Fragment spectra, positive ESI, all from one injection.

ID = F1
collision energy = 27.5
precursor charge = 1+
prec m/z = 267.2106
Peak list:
267.210  100% = C20H27+ precursor
123.117  31% = C9H15+ (C11H12 lost)
211.148  29% = C16H19+ (C4H8 lost)
81.070  22% = C6H9+ (C14H18 lost)
183.117  21% = C14H15+ (C6H12 lost)
197.132  20% = C15H17+ (C5H10 lost)
169.101  20% = C13H13+ (C7H14 lost)
159.117  20% = C12H15+ (C8H12 lost)
95.086  18% = C7H11+ (C13H16 lost)
157.101  18% = C12H13+ (C8H14 lost)
Call: Composition C20H27+; not identified further.

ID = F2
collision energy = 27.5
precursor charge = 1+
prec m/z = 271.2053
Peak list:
271.205  100% = C19H27O+ precursor
81.071  24% = C6H9+ (C13H18O lost)
149.096  19% = C10H13O+ (C9H14 lost)
123.117  16% = C9H15+ (C10H12O lost)
163.111  13% = C11H15O+ (C8H12 lost)
95.086  11% = C7H11+ (C12H16O lost)
97.065  9% = C6H9O+ (C13H18 lost)
109.101  9% = C8H13+ (C11H14O lost)
67.055  7% = C5H7+
105.070  4% = C8H9+ (C11H18O lost)
Call: Composition C19H27O+; not identified further.

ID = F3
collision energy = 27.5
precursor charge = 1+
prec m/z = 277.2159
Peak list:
277.216  100% = C18H29O2+ precursor
93.070  65% = C7H9+ (C11H20O2 lost)
121.101  45% = C9H13+ (C9H16O2 lost)
81.070  45% = C6H9+ (C12H20O2 lost)
67.055  40% = C5H7+
107.086  39% = C8H11+ (C10H18O2 lost)
79.055  36% = C6H7+ (C12H22O2 lost)
135.117  33% = C10H15+ (C8H14O2 lost)
95.086  32% = C7H11+ (C11H18O2 lost)
149.133  21% = C11H17+ (C7H12O2 lost)
Call: Composition C18H29O2+; not identified further. Class: Fatty Acyls.

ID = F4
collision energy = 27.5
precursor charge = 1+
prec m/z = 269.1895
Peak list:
269.189  100% = C19H25O+ precursor
187.112  32% = C13H15O+ (C6H10 lost)
81.071  30% = C6H9+ (C13H16O lost)
69.071  25% = C5H9+
95.086  22% = C7H11+ (C12H14O lost)
93.070  22% = C7H9+ (C12H16O lost)
107.086  21% = C8H11+ (C11H14O lost)
111.081  18% = C7H11O+ (C12H14 lost)
67.055  18% = C5H7+
121.101  17% = C9H13+ (C10H12O lost)
Call: Composition C19H25O+; not identified further.

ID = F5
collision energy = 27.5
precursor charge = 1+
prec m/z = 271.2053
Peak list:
271.206  100% = C19H27O+ precursor
81.071  49% = C6H9+ (C13H18O lost)
95.086  49% = C7H11+ (C12H16O lost)
109.101  36% = C8H13+ (C11H14O lost)
133.102  28% = C10H13+ (C9H14O lost)
161.132  26% = C12H17+ (C7H10O lost)
107.086  26% = C8H11+ (C11H16O lost)
93.070  24% = C7H9+ (C12H18O lost)
123.117  23% = C9H15+ (C10H12O lost)
243.210  22% = C18H27+ (CO lost)
Call: Composition C19H27O+; not identified further.

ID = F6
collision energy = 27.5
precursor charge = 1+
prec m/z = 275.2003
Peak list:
275.200  100% = C18H27O2+ precursor
105.070  34% = C8H9+ (C10H18O2 lost)
133.101  33% = C10H13+ (C8H14O2 lost)
119.086  32% = C9H11+ (C9H16O2 lost)
147.117  31% = C11H15+ (C7H12O2 lost)
91.055  19% = C7H7+ (C11H20O2 lost)
159.117  16% = C12H15+ (C6H12O2 lost)
161.132  13% = C12H17+ (C6H10O2 lost)
257.190  13% = C18H25O+ (H2O lost)
95.086  12% = C7H11+ (C11H16O2 lost)
Call: Composition C18H27O2+; not identified further. Class: Fatty Acyls.

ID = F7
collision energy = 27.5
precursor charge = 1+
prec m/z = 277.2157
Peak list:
277.215  100% = C18H29O2+ precursor
95.086  44% = C7H11+ (C11H18O2 lost)
121.101  23% = C9H13+ (C9H16O2 lost)
241.194  23%
123.081  20% = C8H11O+ (C10H18O lost)
81.070  18% = C6H9+ (C12H20O2 lost)
109.101  18% = C8H13+ (C10H16O2 lost)
137.096  15% = C9H13O+ (C9H16O lost)
259.205  15% = C18H27O+ (H2O lost)
107.086  13% = C8H11+ (C10H18O2 lost)
Call: Composition C18H29O2+; not identified further.

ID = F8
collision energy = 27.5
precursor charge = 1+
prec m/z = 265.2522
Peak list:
265.252  100% = C18H33O+ precursor
69.071  67% = C5H9+ (C13H24O lost)
83.086  58% = C6H11+ (C12H22O lost)
121.101  57% = C9H13+ (C9H20O lost)
95.086  56% = C7H11+ (C11H22O lost)
81.070  50% = C6H9+ (C12H24O lost)
97.102  42% = C7H13+ (C11H20O lost)
67.055  40% = C5H7+ (C13H26O lost)
135.117  35% = C10H15+ (C8H18O lost)
247.241  30% = C18H31+ (H2O lost)
Call: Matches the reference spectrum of FA 18:1: C18H34O2, ion [M+H-H2O]+. Compound class: fatty acid.

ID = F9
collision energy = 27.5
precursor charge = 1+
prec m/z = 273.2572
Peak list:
273.257  100% = C20H33+ precursor
109.101  57% = C8H13+ (C12H20 lost)
95.086  56% = C7H11+ (C13H22 lost)
81.070  47% = C6H9+ (C14H24 lost)
149.132  46% = C11H17+ (C9H16 lost)
123.117  44% = C9H15+ (C11H18 lost)
121.101  39% = C9H13+ (C11H20 lost)
135.117  37% = C10H15+ (C10H18 lost)
107.086  36% = C8H11+ (C12H22 lost)
163.148  30% = C12H19+ (C8H14 lost)
Call: Composition C20H33+; not identified further.

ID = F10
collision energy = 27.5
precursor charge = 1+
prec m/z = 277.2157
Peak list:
277.216  100% = C18H29O2+ precursor
93.070  43% = C7H9+ (C11H20O2 lost)
81.070  27% = C6H9+ (C12H20O2 lost)
67.055  25% = C5H7+
79.055  22% = C6H7+ (C12H22O2 lost)
107.086  22% = C8H11+ (C10H18O2 lost)
95.086  20% = C7H11+ (C11H18O2 lost)
135.117  19% = C10H15+ (C8H14O2 lost)
69.071  17% = C5H9+
71.086  16% = C5H11+
Call: Composition C18H29O2+; not identified further.

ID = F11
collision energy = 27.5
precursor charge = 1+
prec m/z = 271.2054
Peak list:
271.206  100% = C19H27O+ precursor
215.143  52% = C15H19O+ (C4H8 lost)
147.081  43% = C10H11O+ (C9H16 lost)
81.070  31% = C6H9+ (C13H18O lost)
107.086  30% = C8H11+ (C11H16O lost)
95.086  28% = C7H11+ (C12H16O lost)
109.102  27% = C8H13+ (C11H14O lost)
145.101  21% = C11H13+ (C8H14O lost)
119.086  20% = C9H11+ (C10H16O lost)
105.070  19% = C8H9+ (C11H18O lost)
Call: Composition C19H27O+; not identified further.
Ranked candidates: Cc1cc2c(cc1C=O)C1(C)CCCC(C)(C)C1CC2 as [M+H]+ (6%) | CC1(C)CCCC2(C)C3CCC(=CC(=O)O)CC3=CCC12 as [M+H-H2O]+ (5%) | CC1(C)CCCC2(C)C3CC=C(CO)C(C=O)=C3CCC12 as [M+H-H2O]+ (4%) | not listed (85%)

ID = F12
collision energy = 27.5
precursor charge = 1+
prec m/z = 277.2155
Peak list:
277.215  100% = C18H29O2+ precursor
93.070  80% = C7H9+ (C11H20O2 lost)
107.086  57% = C8H11+ (C10H18O2 lost)
79.055  56% = C6H7+ (C12H22O2 lost)
121.101  51% = C9H13+ (C9H16O2 lost)
135.117  51% = C10H15+ (C8H14O2 lost)
81.070  37% = C6H9+ (C12H20O2 lost)
95.086  30% = C7H11+ (C11H18O2 lost)
67.055  27% = C5H7+
149.132  19% = C11H17+ (C7H12O2 lost)
Call: Composition C18H29O2+; not identified further. Class: Fatty Acyls.

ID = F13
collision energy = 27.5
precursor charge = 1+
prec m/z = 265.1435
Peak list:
177.054  100% = C10H9O3+ (C5H12O lost)
145.028  36% = C9H5O2+ (C6H16O2 lost)
265.146  16% = C15H21O4+ precursor
122.071  16%
135.081  13% = C9H11O+ (C6H10O3 lost)
175.075  12% = C11H11O2+ (C4H10O2 lost)
121.029  12% = C7H5O2+ (C8H16O2 lost)
72.082  12%
119.086  11% = C9H11+ (C6H10O4 lost)
89.108  8%
Call: Likely formula C15H20O4 ([M+H]+, ion C15H21O4+).

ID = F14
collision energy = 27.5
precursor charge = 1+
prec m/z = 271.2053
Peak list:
271.206  100% = C19H27O+ precursor
147.080  42% = C10H11O+ (C9H16 lost)
109.102  22% = C8H13+ (C11H14O lost)
155.085  20% = C12H11+ (C7H16O lost)
189.127  16% = C13H17O+ (C6H10 lost)
211.148  16% = C16H19+ (C3H8O lost)
95.086  16% = C7H11+ (C12H16O lost)
81.071  15% = C6H9+ (C13H18O lost)
107.086  11% = C8H11+ (C11H16O lost)
229.158  10%
Call: Likely formula C19H26O ([M+H]+, ion C19H27O+).
Ranked candidates for C19H26O [M+H]+: CC(C)c1ccc2c(c1)C(=O)CC1C(C)CCCC21C (in silico) (18%) | 1,1,4a-trimethyl-7-propan-2-yl-3,4-dihydro-2H-fluoren-9-ol, CC(C)c1ccc2c(c1)C(O)=C1C(C)(C)CCCC12C (5%) | not listed (77%)

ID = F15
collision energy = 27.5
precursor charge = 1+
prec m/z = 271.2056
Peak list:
271.205  100% = C19H27O+ precursor
81.071  18% = C6H9+ (C13H18O lost)
149.096  17% = C10H13O+ (C9H14 lost)
123.117  15% = C9H15+ (C10H12O lost)
163.112  13% = C11H15O+ (C8H12 lost)
97.065  7% = C6H9O+ (C13H18 lost)
67.055  6% = C5H7+
109.102  6% = C8H13+ (C11H14O lost)
95.086  5% = C7H11+ (C12H16O lost)
121.065  4% = C8H9O+ (C11H18 lost)
Call: Composition C19H27O+; not identified further.

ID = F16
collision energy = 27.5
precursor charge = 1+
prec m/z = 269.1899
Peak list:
269.190  100% = C19H25O+ precursor
161.096  29% = C11H13O+ (C8H12 lost)
241.195  27% = C18H25+ (CO lost)
95.086  23% = C7H11+ (C12H14O lost)
81.071  23% = C6H9+ (C13H16O lost)
175.112  22% = C12H15O+ (C7H10 lost)
213.127  21% = C15H17O+ (C4H8 lost)
109.102  20% = C8H13+ (C11H12O lost)
145.101  16% = C11H13+ (C8H12O lost)
185.132  15% = C14H17+ (C5H8O lost)
Call: Composition C19H25O+; not identified further.

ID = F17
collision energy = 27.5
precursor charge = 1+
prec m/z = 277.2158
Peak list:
277.215  100% = C18H29O2+ precursor
93.070  75% = C7H9+ (C11H20O2 lost)
107.086  53% = C8H11+ (C10H18O2 lost)
121.101  42% = C9H13+ (C9H16O2 lost)
81.071  41% = C6H9+ (C12H20O2 lost)
135.117  41% = C10H15+ (C8H14O2 lost)
79.055  41% = C6H7+ (C12H22O2 lost)
95.086  35% = C7H11+ (C11H18O2 lost)
67.055  31% = C5H7+
91.055  19% = C7H7+ (C11H22O2 lost)
Call: Composition C18H29O2+; not identified further.

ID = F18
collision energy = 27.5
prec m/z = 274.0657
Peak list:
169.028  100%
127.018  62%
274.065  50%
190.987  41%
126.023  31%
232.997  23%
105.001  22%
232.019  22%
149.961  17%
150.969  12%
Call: No annotation.

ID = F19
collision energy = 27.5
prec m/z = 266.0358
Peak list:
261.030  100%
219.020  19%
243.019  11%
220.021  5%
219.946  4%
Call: No annotation.

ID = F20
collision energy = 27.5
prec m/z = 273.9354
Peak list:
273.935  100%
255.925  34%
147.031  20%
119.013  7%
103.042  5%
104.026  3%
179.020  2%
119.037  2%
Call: Not annotated.

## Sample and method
Source given for the study: Oryza sativa
Acquired on: Q Exactive
Project: Reference metabolome of Oryza sativa, several tissues, redundant spectra removed
